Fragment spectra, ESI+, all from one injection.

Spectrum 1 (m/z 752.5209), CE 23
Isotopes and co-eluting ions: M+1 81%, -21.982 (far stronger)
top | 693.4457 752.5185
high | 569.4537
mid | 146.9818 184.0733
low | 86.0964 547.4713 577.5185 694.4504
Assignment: C40H76NNaO8P+; most likely C40H76NO8P as [M+Na]+. No structure assigned. Likely class: Glycerophospholipids. It comes off at 6.8 min.
Fragment ions: m/z 86.0964 C5H12N+ | m/z 146.9818 C2H5NaO4P+ | m/z 547.4713 C35H63O4+ | m/z 693.4457 C37H67NaO8P+ (C3H9N lost) | m/z 752.5185 C40H76NNaO8P+ precursor

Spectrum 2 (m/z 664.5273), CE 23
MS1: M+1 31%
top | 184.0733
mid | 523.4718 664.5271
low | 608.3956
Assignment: Level 3: PC O-28:0 | C36H74NO7P | [M+H]+. It comes off at 6.8 min.
Fragment ions: m/z 184.0733 C5H15NO4P+ | m/z 523.4718 C33H63O4+ | m/z 664.5271 C36H75NO7P+ precursor

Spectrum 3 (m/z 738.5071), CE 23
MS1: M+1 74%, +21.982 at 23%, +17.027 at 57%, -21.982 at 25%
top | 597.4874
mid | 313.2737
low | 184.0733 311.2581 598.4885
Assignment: [M+H]+ of PE 36:5, C41H72NO8P (rule-based lipid annotation). It comes off at 6.8 min.
Fragment ions: m/z 311.2581 C19H35O3+ | m/z 313.2737 C19H37O3+ | m/z 597.4874 C39H65O4+

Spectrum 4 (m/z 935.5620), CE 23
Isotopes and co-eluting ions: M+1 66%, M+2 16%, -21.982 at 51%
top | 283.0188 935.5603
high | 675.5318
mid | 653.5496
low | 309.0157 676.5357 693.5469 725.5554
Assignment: [M+Na]+ of PI 40:5, C49H85O13P. It comes off at 6.9 min.
Fragment ions: m/z 283.0188 C6H13NaO9P+ | m/z 693.5469 C45H73O5+ | m/z 935.5603 C49H85NaO13P+ precursor

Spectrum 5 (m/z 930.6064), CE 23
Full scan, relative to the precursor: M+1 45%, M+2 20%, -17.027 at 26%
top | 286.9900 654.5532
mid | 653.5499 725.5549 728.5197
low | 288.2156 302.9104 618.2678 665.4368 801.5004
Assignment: [M+NH4]+ of PI 40:5, C49H85O13P. Another ion of the same compound would help confirm this. It comes off at 6.9 min.
Fragment ions: m/z 618.2678 C28H45NO12P+ | m/z 653.5499 C43H73O4+ | m/z 665.4368 C34H66O10P+ | m/z 725.5549 C42H77O9+

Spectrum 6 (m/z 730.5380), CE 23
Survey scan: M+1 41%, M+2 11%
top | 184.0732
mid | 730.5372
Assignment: [M+H]+ of PC 32:2, C40H76NO8P. Another ion of the same compound would help confirm this. It comes off at 6.9 min.
Fragment ions: m/z 184.0732 C5H15NO4P+ | m/z 730.5372 C40H77NO8P+ precursor

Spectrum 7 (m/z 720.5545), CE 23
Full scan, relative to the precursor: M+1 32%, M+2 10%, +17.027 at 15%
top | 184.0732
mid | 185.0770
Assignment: [M+H]+ of PC 31:0, C39H78NO8P. It comes off at 7.0 min.
Fragment ions: m/z 184.0732 C5H15NO4P+

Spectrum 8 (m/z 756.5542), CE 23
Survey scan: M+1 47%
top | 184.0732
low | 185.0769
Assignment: C42H79NO8P+; most likely C42H78NO8P as [M+H]+. No structure assigned. Likely class: Glycerophospholipids. It comes off at 7.0 min.
Fragment ions: m/z 184.0732 C5H15NO4P+

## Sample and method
Source: Homo sapiens
MS platform: Thermo Orbitrap Exploris 240
Time: 48 hours post infection
Material: cultured fibroblast cells
Strain: HFF-hTERT fibroblasts
Treatment: HCMV infection (TB40/E-GFP)
This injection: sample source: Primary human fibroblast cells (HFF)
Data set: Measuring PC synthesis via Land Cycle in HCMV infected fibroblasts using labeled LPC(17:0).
